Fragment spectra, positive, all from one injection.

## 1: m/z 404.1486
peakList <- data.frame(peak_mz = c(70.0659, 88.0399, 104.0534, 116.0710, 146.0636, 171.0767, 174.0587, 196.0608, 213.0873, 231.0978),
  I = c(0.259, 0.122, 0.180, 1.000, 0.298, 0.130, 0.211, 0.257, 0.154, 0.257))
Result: Likely formula C16H25N3O7S ([M+H]+, ion C16H26N3O7S+). Likely class: Carboxylic acids and derivatives. RT 9.7 min.
Fragment ions: 231.0978 C9H15N2O5+ | 213.0873 C9H13N2O4+ | 196.0608 C9H10NO4+ | 174.0587 C7H12NO2S+ | 171.0767 C7H11N2O3+ | 146.0636 C6H12NOS+ | 116.0710 C5H10NO2+ | 104.0534 C4H10NS+ | 88.0399 C3H6NO2+ | 70.0659 C4H8N+
Ranked candidates for C16H25N3O7S [M+H]+: CSCCC(NC(C)=O)C(=O)NC(CC(=O)O)C(=O)N1CCCC1C(=O)O (in silico), p=0.22 | not listed, p=0.78

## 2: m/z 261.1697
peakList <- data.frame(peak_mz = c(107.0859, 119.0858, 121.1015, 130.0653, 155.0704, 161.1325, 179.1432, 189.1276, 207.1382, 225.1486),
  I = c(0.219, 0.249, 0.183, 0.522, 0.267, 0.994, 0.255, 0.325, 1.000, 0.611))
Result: Likely formula C13H24O5 ([M+H]+, ion C13H25O5+). RT 9.9 min.
Fragment ions: 225.1486 C13H21O3+ (loss of 2 H2O) | 207.1382 C13H19O2+ (loss of 3 H2O) | 189.1276 C13H17O+ (loss of H8O4) | 179.1432 C12H19O+ (loss of CH6O4) | 161.1325 C12H17+ | 121.1015 C9H13+ | 119.0858 C9H11+ | 107.0859 C8H11+

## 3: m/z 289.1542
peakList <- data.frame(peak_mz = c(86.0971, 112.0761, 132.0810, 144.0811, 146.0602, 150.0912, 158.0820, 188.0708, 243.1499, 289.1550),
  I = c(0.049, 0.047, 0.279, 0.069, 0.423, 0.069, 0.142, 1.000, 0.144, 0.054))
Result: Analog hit: a known compound | CC(O)CNC(Cc1c[nH]c2ccccc12)C(=O)O | [M+H]+ | delta +26.0157 | +C2H2. 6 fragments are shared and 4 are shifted. Formula C16H20N2O3, [M+H]+. Most simply C2H2 more (two carbons and a double bond), position undetermined. The link is tentative. RT 10.0 min.
Fragment ions: 289.1550 precursor | 243.1499 C15H19N2O+ (loss of CH2O2) | 188.0708 C11H10NO2+ | 158.0820 C7H12NO3+ | 146.0602 C9H8NO+ | 144.0811 C10H10N+ | 132.0810 C9H10N+ | 112.0761 C6H10NO+

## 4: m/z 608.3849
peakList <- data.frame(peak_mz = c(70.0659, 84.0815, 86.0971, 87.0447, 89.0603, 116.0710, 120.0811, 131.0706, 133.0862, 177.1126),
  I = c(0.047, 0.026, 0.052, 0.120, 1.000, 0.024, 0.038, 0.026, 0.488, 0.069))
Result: Composition C26H58NO14+; not identified further. Likely class: Organooxygen compounds. RT 10.2 min.
Fragment ions: 177.1126 C8H17O4+ | 133.0862 C6H13O3+ | 89.0603 C4H9O2+ | 87.0447 C4H7O2+

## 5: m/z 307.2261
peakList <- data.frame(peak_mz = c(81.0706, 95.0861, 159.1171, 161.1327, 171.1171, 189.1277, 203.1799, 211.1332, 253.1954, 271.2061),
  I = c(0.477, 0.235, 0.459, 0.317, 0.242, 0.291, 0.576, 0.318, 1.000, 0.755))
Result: Likely formula C19H30O3 ([M+H]+, ion C19H31O3+). Likely class: Steroids and steroid derivatives. RT 10.2 min.
Fragment ions: 271.2061 C19H27O+ (loss of 2 H2O) | 253.1954 C19H25+ (loss of 3 H2O) | 211.1332 C12H19O3+ (loss of C7H12) | 203.1799 C15H23+ | 189.1277 C13H17O+ | 161.1327 C12H17+ | 159.1171 C12H15+ | 95.0861 C7H11+ | 81.0706 C6H9+
Ranked candidates for C19H30O3 [M+H]+: CC12CC(O)C3C(CCC4CC(O)CCC43C)C1CCC2=O, p=0.12 | Androstenetriol, CC12CCC(O)CC1=CCC1C2CCC2(C)C(O)C(O)CC12, p=0.12 | 3beta,7alpha-dihydroxy-5alpha-androstan-17-one, CC12CCC3C(C(O)CC4CC(O)CCC43C)C1CCC2=O, p=0.07 | CC12CCC(O)CC1=CCC1C2CCC2(C)C(O)CC(O)C12, p=0.05 | CC12CCC3C(CC(O)C4CC(O)CCC43C)C1CCC2=O, p=0.04 | not listed, p=0.60

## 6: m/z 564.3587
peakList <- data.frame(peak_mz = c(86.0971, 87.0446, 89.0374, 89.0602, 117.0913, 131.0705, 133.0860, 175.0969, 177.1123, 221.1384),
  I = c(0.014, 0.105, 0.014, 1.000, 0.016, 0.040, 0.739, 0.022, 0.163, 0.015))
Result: [M+NH4]+ of C24H50O13. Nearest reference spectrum dodecaethylene glycol, OCCOCCOCCOCCOCCOCCOCCOCCOCCOCCOCCOCCO; the fit is partial, so an isomer is as likely. RT 10.0 min.
Fragment ions: 221.1384 C10H21O5+ | 177.1123 C8H17O4+ | 175.0969 C8H15O4+ | 133.0860 C6H13O3+ | 131.0705 C6H11O3+ | 117.0913 C6H13O2+ | 89.0602 C4H9O2+ | 87.0446 C4H7O2+

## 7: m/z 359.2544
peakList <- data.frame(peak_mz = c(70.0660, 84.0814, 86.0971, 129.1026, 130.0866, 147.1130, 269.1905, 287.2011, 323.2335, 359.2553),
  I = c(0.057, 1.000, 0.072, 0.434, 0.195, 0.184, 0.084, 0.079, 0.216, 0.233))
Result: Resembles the [M+H]+ spectrum of FA 12:1 amide of lysine (m/z 327.2642); the precursor differs by +O2. 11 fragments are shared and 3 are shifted. Ion C18H35N2O5+, neutral C18H34N2O5. The link is tentative. RT 9.8 min.
Fragment ions: 359.2553 precursor | 323.2335 C18H31N2O3+ (loss of 2 H2O) | 147.1130 C6H15N2O2+ | 130.0866 C6H12NO2+ | 129.1026 C6H13N2O+ | 84.0814 C5H10N+

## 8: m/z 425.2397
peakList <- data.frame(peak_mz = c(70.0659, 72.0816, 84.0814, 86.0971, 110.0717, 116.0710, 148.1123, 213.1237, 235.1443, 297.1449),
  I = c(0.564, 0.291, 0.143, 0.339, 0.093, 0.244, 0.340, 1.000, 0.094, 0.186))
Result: Composition C20H33N4O6+; not identified further. RT 9.6 min.
Fragment ions: 297.1449 C14H21N2O5+ | 235.1443 C13H19N2O2+ | 213.1237 C10H17N2O3+ | 148.1123 C10H14N+ | 116.0710 C5H10NO2+ | 110.0717 C5H8N3+ | 86.0971 C5H12N+ | 84.0814 C5H10N+ | 72.0816 C4H10N+ | 70.0659 C4H8N+

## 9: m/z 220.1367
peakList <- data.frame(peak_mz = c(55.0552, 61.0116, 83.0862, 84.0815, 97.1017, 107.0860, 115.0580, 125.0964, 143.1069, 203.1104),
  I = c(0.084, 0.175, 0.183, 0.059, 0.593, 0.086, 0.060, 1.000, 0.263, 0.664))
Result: Composition C10H22NO2S+; not identified further. RT 9.7 min.
Fragment ions: 203.1104 C10H19O2S+ (loss of NH3) | 143.1069 C8H15O2+ (loss of C2H7NS) | 125.0964 C8H13O+ (loss of C2H9NOS) | 115.0580 C6H11S+ | 107.0860 C8H11+ | 97.1017 C7H13+ | 84.0815 C5H10N+ | 83.0862 C6H11+ | 61.0116 C2H5S+ | 55.0552 C4H7+

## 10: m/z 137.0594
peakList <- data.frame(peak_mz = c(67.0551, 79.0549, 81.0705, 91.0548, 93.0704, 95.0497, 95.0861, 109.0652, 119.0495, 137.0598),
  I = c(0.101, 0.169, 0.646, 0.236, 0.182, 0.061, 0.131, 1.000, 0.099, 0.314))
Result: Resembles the [M+H]+ spectrum of 4-Methylcatechol (Cc1ccc(O)c(O)c1, m/z 125.0597); the precursor differs by +C. 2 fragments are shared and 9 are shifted. Likely C8H8O2, observed as [M+H]+. The scaffold is a hypothesis. RT 10.2 min.
Fragment ions: 137.0598 precursor | 119.0495 C8H7O+ (loss of H2O) | 109.0652 C7H9O+ (loss of CO) | 95.0497 C6H7O+ (loss of C2H2O) | 93.0704 C7H9+ (loss of CO2) | 91.0548 C7H7+ (loss of CH2O2) | 81.0705 C6H9+ (loss of C2O2) | 79.0549 C6H7+ (loss of C2H2O2) | 67.0551 C5H7+ (loss of C3H2O2)

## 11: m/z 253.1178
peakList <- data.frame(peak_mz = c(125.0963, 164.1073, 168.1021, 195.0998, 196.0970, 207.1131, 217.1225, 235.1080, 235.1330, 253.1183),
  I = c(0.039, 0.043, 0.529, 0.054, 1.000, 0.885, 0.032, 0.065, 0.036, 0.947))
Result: Likely formula C12H16N2O4 ([M+H]+, ion C12H17N2O4+). Likely class: Carboxylic acids and derivatives. RT 10.1 min.
Fragment ions: 253.1183 precursor | 235.1080 C12H15N2O3+ (loss of H2O) | 207.1131 C11H15N2O2+ (loss of CH2O2) | 196.0970 C10H14NO3+ (loss of C2H3NO) | 168.1021 C9H14NO2+ (loss of C3H3NO2) | 164.1073 C10H14NO+ (loss of C2H3NO3)
Ranked candidates for C12H16N2O4 [M+H]+: CCCCc1cnc(C(=O)NCC(=O)O)c(O)c1 (in silico), p=0.11 | CC(O)CCc1ccc(C(=O)NCC(=O)O)nc1 (in silico), p=0.03 | not listed, p=0.86

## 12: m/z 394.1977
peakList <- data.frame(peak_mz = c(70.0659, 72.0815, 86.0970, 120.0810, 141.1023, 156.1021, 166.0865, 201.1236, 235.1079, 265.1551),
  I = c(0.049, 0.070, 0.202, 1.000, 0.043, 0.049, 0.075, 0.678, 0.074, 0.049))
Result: Likely formula C19H27N3O6 ([M+H]+, ion C19H28N3O6+). Likely class: Polypeptides. RT 9.8 min.
Fragment ions: 265.1551 C14H21N2O3+ | 235.1079 C12H15N2O3+ | 201.1236 C9H17N2O3+ | 166.0865 C9H12NO2+ | 156.1021 C8H14NO2+ | 141.1023 C7H13N2O+ | 120.0810 C8H10N+ | 86.0970 C5H12N+ | 72.0815 C4H10N+ | 70.0659 C4H8N+
Ranked candidates for C19H27N3O6 [M+H]+: Asp-Ile-Phe, CCC(C)C(NC(=O)C(N)CC(=O)O)C(=O)NC(Cc1ccccc1)C(=O)O, p=0.52 | Asp-Leu-Phe, CC(C)CC(NC(=O)C(N)CC(=O)O)C(=O)NC(Cc1ccccc1)C(=O)O, p=0.07 | not listed, p=0.41

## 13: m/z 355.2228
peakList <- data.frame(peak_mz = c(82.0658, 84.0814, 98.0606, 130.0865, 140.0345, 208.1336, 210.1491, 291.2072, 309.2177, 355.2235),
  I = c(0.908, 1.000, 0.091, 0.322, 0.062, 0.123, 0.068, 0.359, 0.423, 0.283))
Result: Composition C18H31N2O5+; not identified further. This ion alone may not settle the call. RT 9.7 min.
Fragment ions: 355.2235 precursor | 309.2177 C17H29N2O3+ (loss of CH2O2) | 291.2072 C17H27N2O2+ (loss of CH2O2 + H2O) | 210.1491 C12H20NO2+ | 208.1336 C12H18NO2+ | 140.0345 C6H6NO3+ | 130.0865 C6H12NO2+ | 98.0606 C5H8NO+ | 84.0814 C5H10N+ | 82.0658 C5H8N+

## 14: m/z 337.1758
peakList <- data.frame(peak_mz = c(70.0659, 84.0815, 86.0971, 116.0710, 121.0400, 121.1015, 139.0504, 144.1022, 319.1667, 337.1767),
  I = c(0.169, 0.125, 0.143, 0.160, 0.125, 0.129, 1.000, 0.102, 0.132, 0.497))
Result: Likely formula C17H24N2O5 ([M+H]+, ion C17H25N2O5+). RT 9.6 min.
Fragment ions: 337.1767 precursor | 319.1667 C17H23N2O4+ (loss of H2O) | 144.1022 C7H14NO2+ | 139.0504 C6H7N2O2+ | 121.1015 C9H13+ | 121.0400 C6H5N2O+ | 116.0710 C5H10NO2+ | 86.0971 C5H12N+ | 84.0815 C5H10N+ | 70.0659 C4H8N+

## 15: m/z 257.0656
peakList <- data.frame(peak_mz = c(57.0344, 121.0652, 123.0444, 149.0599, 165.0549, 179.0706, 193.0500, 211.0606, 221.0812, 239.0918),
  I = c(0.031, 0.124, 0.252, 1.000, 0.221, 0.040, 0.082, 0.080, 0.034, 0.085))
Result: Likely formula C11H12O7 ([M+H]+, ion C11H13O7+). RT 9.6 min.
Fragment ions: 211.0606 C10H11O5+ (loss of CH2O2) | 193.0500 C10H9O4+ (loss of CH2O2 + H2O) | 165.0549 C9H9O3+ (loss of C2H4O4) | 149.0599 C9H9O2+ | 123.0444 C7H7O2+ | 121.0652 C8H9O+

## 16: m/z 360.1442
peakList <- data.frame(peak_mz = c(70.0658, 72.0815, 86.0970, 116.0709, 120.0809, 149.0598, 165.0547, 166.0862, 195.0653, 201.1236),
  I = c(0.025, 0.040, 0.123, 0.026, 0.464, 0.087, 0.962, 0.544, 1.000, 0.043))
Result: Likely formula C19H21NO6 ([M+H]+, ion C19H22NO6+). RT 9.6 min.
Fragment ions: 195.0653 C10H11O4+ | 166.0862 C9H12NO2+ | 165.0547 C9H9O3+ | 149.0598 C9H9O2+ | 120.0809 C8H10N+ | 86.0970 C5H12N+ | 72.0815 C4H10N+

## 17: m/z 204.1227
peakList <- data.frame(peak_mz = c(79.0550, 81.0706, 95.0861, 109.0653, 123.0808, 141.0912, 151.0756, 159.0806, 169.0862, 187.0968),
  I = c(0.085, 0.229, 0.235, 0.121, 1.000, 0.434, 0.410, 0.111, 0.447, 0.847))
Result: Composition C9H18NO4+; not identified further. RT 10.3 min.
Fragment ions: 187.0968 C9H15O4+ (loss of NH3) | 169.0862 C9H13O3+ (loss of H2O + NH3) | 151.0756 C9H11O2+ (loss of 2 H2O + NH3) | 141.0912 C8H13O2+ (loss of CH5NO2) | 123.0808 C8H11O+ (loss of CH7NO3) | 109.0653 C7H9O+ (loss of C2H9NO3) | 95.0861 C7H11+ | 81.0706 C6H9+ | 79.0550 C6H7+

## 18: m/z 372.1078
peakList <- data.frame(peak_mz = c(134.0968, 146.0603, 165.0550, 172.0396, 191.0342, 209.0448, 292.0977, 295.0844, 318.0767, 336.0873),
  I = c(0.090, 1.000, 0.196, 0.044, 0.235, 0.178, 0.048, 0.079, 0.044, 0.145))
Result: Likely formula C19H17NO7 ([M+H]+, ion C19H18NO7+). RT 9.9 min.
Fragment ions: 336.0873 C19H14NO5+ (loss of 2 H2O) | 318.0767 C19H12NO4+ (loss of 3 H2O) | 292.0977 C18H14NO3+ (loss of CH4O4) | 209.0448 C10H9O5+ | 191.0342 C10H7O4+ | 172.0396 C10H6NO2+ | 165.0550 C9H9O3+ | 146.0603 C9H8NO+ | 134.0968 C9H12N+

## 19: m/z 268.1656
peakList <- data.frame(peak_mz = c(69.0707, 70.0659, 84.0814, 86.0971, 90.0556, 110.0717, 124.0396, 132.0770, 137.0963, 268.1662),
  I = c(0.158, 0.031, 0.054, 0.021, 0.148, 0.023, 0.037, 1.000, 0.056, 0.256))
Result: Likely formula C13H21N3O3 ([M+H]+, ion C13H22N3O3+). Likely class: Carboxylic acids and derivatives. RT 9.6 min.
Fragment ions: 268.1662 precursor | 137.0963 C9H13O+ | 132.0770 C4H10N3O2+ | 90.0556 C3H8NO2+ | 84.0814 C5H10N+ | 69.0707 C5H9+

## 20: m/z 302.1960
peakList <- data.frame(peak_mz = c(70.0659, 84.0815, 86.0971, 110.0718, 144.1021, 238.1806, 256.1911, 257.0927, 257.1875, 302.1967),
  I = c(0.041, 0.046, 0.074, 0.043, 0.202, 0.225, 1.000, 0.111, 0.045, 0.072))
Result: Likely formula C15H27NO5 ([M+H]+, ion C15H28NO5+). RT 9.8 min.
Fragment ions: 302.1967 precursor | 256.1911 C14H26NO3+ (loss of CH2O2) | 238.1806 C14H24NO2+ (loss of CH2O2 + H2O) | 144.1021 C7H14NO2+ | 86.0971 C5H12N+ | 84.0815 C5H10N+ | 70.0659 C4H8N+

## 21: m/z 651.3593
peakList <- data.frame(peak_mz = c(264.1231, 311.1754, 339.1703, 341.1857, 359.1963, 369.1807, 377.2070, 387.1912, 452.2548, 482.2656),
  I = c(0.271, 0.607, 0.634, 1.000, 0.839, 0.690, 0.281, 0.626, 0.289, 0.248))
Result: Likely formula C32H50N4O10 ([M+H]+, ion C32H51N4O10+). Likely class: Carboxylic acids and derivatives. RT 10.0 min.
Fragment ions: 452.2548 C23H36N2O7+• | 387.1912 C21H27N2O5+ | 377.2070 C20H29N2O5+ | 369.1807 C21H25N2O4+ | 359.1963 C20H27N2O4+ | 341.1857 C20H25N2O3+ | 339.1703 C20H23N2O3+ | 311.1754 C19H23N2O2+ | 264.1231 C14H18NO4+
Ranked candidates for C32H50N4O10 [M+H]+: CC(C)CC(NC(=O)C(Cc1ccccc1)NCC(=O)C(O)C(O)C(O)CO)C(=O)NC(CC(C)C)C(=O)N1CCCC1C(=O)O (in silico), p=0.18 | not listed, p=0.82

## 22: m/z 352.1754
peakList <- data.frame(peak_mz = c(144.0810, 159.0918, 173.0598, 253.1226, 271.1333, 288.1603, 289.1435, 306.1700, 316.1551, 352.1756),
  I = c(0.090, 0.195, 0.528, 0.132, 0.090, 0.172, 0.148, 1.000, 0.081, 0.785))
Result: Likely formula C18H25NO6 ([M+H]+, ion C18H26NO6+). RT 9.7 min.
Fragment ions: 352.1756 precursor | 316.1551 C18H22NO4+ (loss of 2 H2O) | 306.1700 C17H24NO4+ (loss of CH2O2) | 289.1435 C17H21O4+ (loss of CH5NO2) | 288.1603 C17H22NO3+ (loss of CH2O2 + H2O) | 271.1333 C17H19O3+ (loss of CH7NO3) | 253.1226 C17H17O2+ (loss of CH9NO4) | 173.0598 C11H9O2+ | 144.0810 C10H10N+
Ranked candidates for C18H25NO6 [M+H]+: O=C(O)CCCCCCCC1NC(C(=O)O)Cc2cc(O)c(O)cc21 (in silico), p=0.15 | not listed, p=0.85

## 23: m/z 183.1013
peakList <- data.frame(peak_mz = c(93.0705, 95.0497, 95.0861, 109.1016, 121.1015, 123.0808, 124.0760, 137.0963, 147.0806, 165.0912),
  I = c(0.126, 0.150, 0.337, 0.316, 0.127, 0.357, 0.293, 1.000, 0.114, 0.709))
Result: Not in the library, but it fragments like 2-Methyl-3-methoxy-4-phenylbutyric acid (COC(Cc1ccccc1)C(C)C(=O)O) offset by -26.0157 = -C2H2. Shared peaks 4, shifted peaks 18. Ion C10H15O3+, neutral C10H14O3. Treat the relationship as a lead only. RT 10.1 min.
Fragment ions: 165.0912 C10H13O2+ (loss of H2O) | 147.0806 C10H11O+ (loss of 2 H2O) | 137.0963 C9H13O+ (loss of CH2O2) | 123.0808 C8H11O+ (loss of C2H4O2) | 121.1015 C9H13+ (loss of CH2O3) | 109.1016 C8H13+ (loss of C2H2O3) | 95.0861 C7H11+ (loss of C3H4O3) | 93.0705 C7H9+ (loss of C3H6O3)

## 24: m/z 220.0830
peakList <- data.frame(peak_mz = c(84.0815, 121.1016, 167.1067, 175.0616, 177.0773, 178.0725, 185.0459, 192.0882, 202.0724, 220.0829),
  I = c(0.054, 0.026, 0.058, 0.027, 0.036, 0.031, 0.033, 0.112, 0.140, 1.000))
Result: Likely formula C9H9N5O2 ([M+H]+, ion C9H10N5O2+). Likely class: Pteridines and derivatives. RT 9.6 min.
Fragment ions: 220.0829 precursor | 202.0724 C9H8N5O+ (loss of H2O) | 192.0882 C8H10N5O+ (loss of CO) | 185.0459 C9H5N4O+ (loss of H2O + NH3) | 178.0725 C7H8N5O+ (loss of C2H2O) | 177.0773 C8H9N4O+ (loss of HNCO) | 175.0616 C8H7N4O+ (loss of CH3NO)
Ranked candidates for C9H9N5O2 [M+H]+: 2-amino-6-propanoyl-3H-pteridin-4-one, CCC(=O)c1cnc2nc(N)[nH]c(=O)c2n1, p=0.30 | 2-amino-7-propanoyl-3H-pteridin-4-one, CCC(=O)c1cnc2c(=O)[nH]c(N)nc2n1, p=0.04 | Nc1nc2n[nH]c(CC#CCO)c2c(=O)[nH]1, p=0.04 | 2-amino-6-[(E)-prop-1-enyl]-3,8-dihydropteridine-4,7-dione, CC=Cc1nc2c(=O)[nH]c(N)nc2[nH]c1=O, p=0.04 | not listed, p=0.58

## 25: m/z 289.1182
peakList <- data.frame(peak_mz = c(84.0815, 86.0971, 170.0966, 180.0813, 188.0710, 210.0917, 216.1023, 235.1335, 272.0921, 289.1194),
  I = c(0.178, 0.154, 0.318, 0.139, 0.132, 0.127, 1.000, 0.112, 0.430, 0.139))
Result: Likely formula C15H16N2O4 ([M+H]+, ion C15H17N2O4+). RT 9.8 min.
Fragment ions: 289.1194 precursor | 272.0921 C15H14NO4+ (loss of NH3) | 216.1023 C13H14NO2+ (loss of C2H3NO2) | 210.0917 C14H12NO+ (loss of CH5NO3) | 188.0710 C11H10NO2+ | 180.0813 C13H10N+ | 170.0966 C12H12N+ | 86.0971 C5H12N+ | 84.0815 C5H10N+
Ranked candidates for C15H16N2O4 [M+H]+: O=C(O)CCC1NC(C(=O)O)Cc2c1[nH]c1ccccc21, p=0.38 | not listed, p=0.62

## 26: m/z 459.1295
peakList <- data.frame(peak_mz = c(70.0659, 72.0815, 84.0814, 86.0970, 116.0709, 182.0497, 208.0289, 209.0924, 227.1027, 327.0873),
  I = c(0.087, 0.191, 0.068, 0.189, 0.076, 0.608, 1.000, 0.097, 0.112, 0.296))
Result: Likely formula C16H22N6O8S ([M+H]+, ion C16H23N6O8S+). Likely class: Purine nucleosides. RT 9.6 min.
Fragment ions: 227.1027 C10H15N2O4+ | 209.0924 C10H13N2O3+ | 116.0709 C5H10NO2+ | 86.0970 C5H12N+ | 84.0814 C5H10N+ | 72.0815 C4H10N+ | 70.0659 C4H8N+
Ranked candidates for C16H22N6O8S [M+H]+: CSc1nc(NC(=O)NC(C(=O)O)C(C)O)c2ncn(C3OC(CO)C(O)C3O)c2n1, p=0.44 | CSc1nc(N(C(N)=O)C(C(=O)O)C(C)O)c2ncn(C3OC(CO)C(O)C3O)c2n1, p=0.04 | not listed, p=0.52

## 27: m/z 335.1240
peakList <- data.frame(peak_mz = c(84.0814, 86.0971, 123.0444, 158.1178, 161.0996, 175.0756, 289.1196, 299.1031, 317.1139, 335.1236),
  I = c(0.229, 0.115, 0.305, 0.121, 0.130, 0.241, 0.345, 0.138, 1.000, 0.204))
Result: Ion formula probably C16H19N2O6+. RT 9.9 min.
Fragment ions: 335.1236 precursor | 317.1139 C16H17N2O5+ (loss of H2O) | 299.1031 C16H15N2O4+ (loss of 2 H2O) | 289.1196 C15H17N2O4+ (loss of CH2O2) | 175.0756 C11H11O2+ | 123.0444 C7H7O2+ | 86.0971 C5H12N+ | 84.0814 C5H10N+

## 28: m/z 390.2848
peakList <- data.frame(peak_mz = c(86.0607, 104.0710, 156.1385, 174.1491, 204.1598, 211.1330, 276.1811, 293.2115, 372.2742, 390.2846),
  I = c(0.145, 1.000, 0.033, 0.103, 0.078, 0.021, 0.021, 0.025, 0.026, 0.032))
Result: Best formula C20H39NO6 as [M+H]+; not identified further. RT 10.3 min.
Fragment ions: 390.2846 precursor | 204.1598 C10H22NO3+ | 174.1491 C9H20NO2+ | 104.0710 C4H10NO2+ | 86.0607 C4H8NO+

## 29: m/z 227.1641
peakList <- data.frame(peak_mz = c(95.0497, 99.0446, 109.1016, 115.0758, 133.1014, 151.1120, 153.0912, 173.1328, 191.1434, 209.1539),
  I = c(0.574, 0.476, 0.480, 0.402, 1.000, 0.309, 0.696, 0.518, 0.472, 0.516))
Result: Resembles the [M+H]+ spectrum of 7-methylidene-10-oxo-4-propan-2-ylundec-5-enoic acid (C=C(C=CC(CCC(=O)O)C(C)C)CCC(C)=O, m/z 253.1798); the precursor differs by -C2H2. 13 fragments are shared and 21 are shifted. Ion C13H23O3+, neutral C13H22O3. The scaffold is a hypothesis. RT 9.9 min.
Fragment ions: 209.1539 C13H21O2+ (loss of H2O) | 191.1434 C13H19O+ (loss of 2 H2O) | 173.1328 C13H17+ (loss of 3 H2O) | 153.0912 C9H13O2+ (loss of C4H10O) | 151.1120 C10H15O+ (loss of C3H8O2) | 133.1014 C10H13+ (loss of C3H10O3) | 115.0758 C6H11O2+ | 109.1016 C8H13+ | 99.0446 C5H7O2+ | 95.0497 C6H7O+

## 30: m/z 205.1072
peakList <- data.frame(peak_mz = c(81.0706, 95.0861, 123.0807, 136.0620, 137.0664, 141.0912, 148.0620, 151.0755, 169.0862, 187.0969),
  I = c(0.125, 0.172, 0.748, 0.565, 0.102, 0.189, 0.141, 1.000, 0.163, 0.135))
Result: Likely formula C9H16O5 ([M+H]+, ion C9H17O5+). RT 9.6 min.
Fragment ions: 187.0969 C9H15O4+ (loss of H2O) | 169.0862 C9H13O3+ (loss of 2 H2O) | 151.0755 C9H11O2+ (loss of 3 H2O) | 141.0912 C8H13O2+ (loss of CH2O2 + H2O) | 123.0807 C8H11O+ (loss of CH6O4) | 95.0861 C7H11+ | 81.0706 C6H9+

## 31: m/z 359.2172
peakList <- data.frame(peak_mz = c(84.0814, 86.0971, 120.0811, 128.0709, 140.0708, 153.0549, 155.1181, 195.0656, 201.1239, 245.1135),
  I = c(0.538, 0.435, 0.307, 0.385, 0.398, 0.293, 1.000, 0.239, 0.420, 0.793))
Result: Likely formula C17H30N2O6 ([M+H]+, ion C17H31N2O6+). Likely class: Carboxylic acids and derivatives. RT 10.0 min.
Fragment ions: 245.1135 C10H17N2O5+ | 201.1239 C9H17N2O3+ | 195.0656 C10H11O4+ | 155.1181 C8H15N2O+ | 153.0549 C8H9O3+ | 140.0708 C7H10NO2+ | 128.0709 C6H10NO2+ | 120.0811 C8H10N+ | 86.0971 C5H12N+ | 84.0814 C5H10N+

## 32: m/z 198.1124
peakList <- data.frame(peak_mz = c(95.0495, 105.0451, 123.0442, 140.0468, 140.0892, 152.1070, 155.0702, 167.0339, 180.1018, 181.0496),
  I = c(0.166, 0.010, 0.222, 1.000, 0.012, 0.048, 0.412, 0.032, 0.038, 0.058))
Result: Composition C10H16NO3+; not identified further. RT 10.1 min.
Fragment ions: 155.0702 C8H11O3+ (loss of C2H5N) | 152.1070 C9H14NO+ (loss of CH2O2) | 140.0468 C7H8O3+• | 123.0442 C7H7O2+ (loss of C3H9NO) | 95.0495 C6H7O+

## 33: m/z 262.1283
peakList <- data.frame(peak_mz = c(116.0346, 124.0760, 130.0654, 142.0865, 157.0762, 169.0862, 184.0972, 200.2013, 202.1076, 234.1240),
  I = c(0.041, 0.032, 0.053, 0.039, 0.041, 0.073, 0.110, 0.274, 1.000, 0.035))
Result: Likely formula C11H19NO6 ([M+H]+, ion C11H20NO6+). Likely class: Carboxylic acids and derivatives. RT 9.9 min.
Fragment ions: 202.1076 C9H16NO4+ (loss of C2H4O2) | 184.0972 C9H14NO3+ (loss of C2H6O3) | 169.0862 C9H13O3+ (loss of C2H7NO3) | 130.0654 C9H8N+ | 116.0346 C4H6NO3+
Ranked candidates for C11H19NO6 [M+H]+: CC(=O)OCC(C)(C)C(O)C(=O)NCCC(=O)O (in silico), p=0.15 | CC(=O)OC(=O)CCNC(=O)C(O)C(C)(C)CO, p=0.04 | not listed, p=0.81

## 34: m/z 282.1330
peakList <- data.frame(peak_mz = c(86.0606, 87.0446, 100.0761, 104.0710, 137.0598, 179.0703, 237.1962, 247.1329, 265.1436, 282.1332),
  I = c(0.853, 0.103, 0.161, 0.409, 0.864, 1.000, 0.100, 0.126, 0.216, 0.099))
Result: Likely formula C14H19NO5 ([M+H]+, ion C14H20NO5+). RT 10.0 min.
Fragment ions: 282.1332 precursor | 179.0703 C10H11O3+ | 137.0598 C8H9O2+ | 104.0710 C4H10NO2+ | 100.0761 C5H10NO+ | 87.0446 C4H7O2+ | 86.0606 C4H8NO+
Ranked candidates for C14H19NO5 [M+H]+: COc1cc(CCC(=O)NCCCC(=O)O)ccc1O, p=0.48 | not listed, p=0.52

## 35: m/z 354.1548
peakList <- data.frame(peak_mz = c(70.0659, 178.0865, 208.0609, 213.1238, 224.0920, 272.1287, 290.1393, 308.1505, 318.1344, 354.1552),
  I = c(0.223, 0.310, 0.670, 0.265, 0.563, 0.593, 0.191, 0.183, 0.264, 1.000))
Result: Likely formula C17H23NO7 ([M+H]+, ion C17H24NO7+). RT 9.8 min.
Fragment ions: 354.1552 precursor | 318.1344 C17H20NO5+ (loss of 2 H2O) | 308.1505 C16H22NO5+ (loss of CH2O2) | 290.1393 C16H20NO4+ (loss of CH2O2 + H2O) | 272.1287 C16H18NO3+ (loss of CH6O4) | 224.0920 C11H14NO4+ | 208.0609 C10H10NO4+ | 178.0865 C10H12NO2+ | 70.0659 C4H8N+

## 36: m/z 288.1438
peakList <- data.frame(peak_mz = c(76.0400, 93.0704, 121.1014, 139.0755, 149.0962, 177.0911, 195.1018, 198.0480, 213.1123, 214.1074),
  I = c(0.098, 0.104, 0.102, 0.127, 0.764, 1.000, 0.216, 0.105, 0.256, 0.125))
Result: Likely formula C13H21NO6 ([M+H]+, ion C13H22NO6+). RT 9.9 min.
Fragment ions: 214.1074 C10H16NO4+ (loss of C3H6O2) | 213.1123 C11H17O4+ (loss of C2H5NO2) | 195.1018 C11H15O3+ (loss of C2H7NO3) | 177.0911 C11H13O2+ | 149.0962 C10H13O+ | 139.0755 C8H11O2+ | 121.1014 C9H13+ | 93.0704 C7H9+ | 76.0400 C2H6NO2+

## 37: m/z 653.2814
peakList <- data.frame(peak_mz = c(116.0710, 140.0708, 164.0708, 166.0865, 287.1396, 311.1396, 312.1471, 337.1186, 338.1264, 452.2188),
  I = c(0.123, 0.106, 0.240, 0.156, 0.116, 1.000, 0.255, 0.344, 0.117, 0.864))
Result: C36H40F3N2O6+ fits the precursor and fragments; [M+H]+ of C36H39F3N2O6. Structure not assigned. RT 9.9 min.
Fragment ions: 312.1471 C15H22NO6+ | 287.1396 C16H19N2O3+ | 166.0865 C9H12NO2+ | 164.0708 C9H10NO2+ | 140.0708 C7H10NO2+ | 116.0710 C5H10NO2+

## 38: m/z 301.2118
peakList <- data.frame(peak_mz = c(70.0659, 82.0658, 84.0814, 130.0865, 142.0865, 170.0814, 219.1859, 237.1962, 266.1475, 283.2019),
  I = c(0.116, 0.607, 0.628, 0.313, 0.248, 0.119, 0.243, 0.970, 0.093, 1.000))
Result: Ion formula probably C15H29N2O4+. This ion alone may not settle the call. RT 10.0 min.
Fragment ions: 283.2019 C15H27N2O3+ (loss of H2O) | 237.1962 C14H25N2O+ (loss of CH2O2 + H2O) | 219.1859 C14H23N2+ (loss of CH6O4) | 170.0814 C8H12NO3+ | 142.0865 C7H12NO2+ | 130.0865 C6H12NO2+ | 84.0814 C5H10N+ | 82.0658 C5H8N+ | 70.0659 C4H8N+

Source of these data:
Source given for the study: C57BL/6
MS platform: Q-Exactive
Study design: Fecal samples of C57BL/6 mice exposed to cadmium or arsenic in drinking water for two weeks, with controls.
Sample: method: nanoLC Q-Exactive positive DDA
Study: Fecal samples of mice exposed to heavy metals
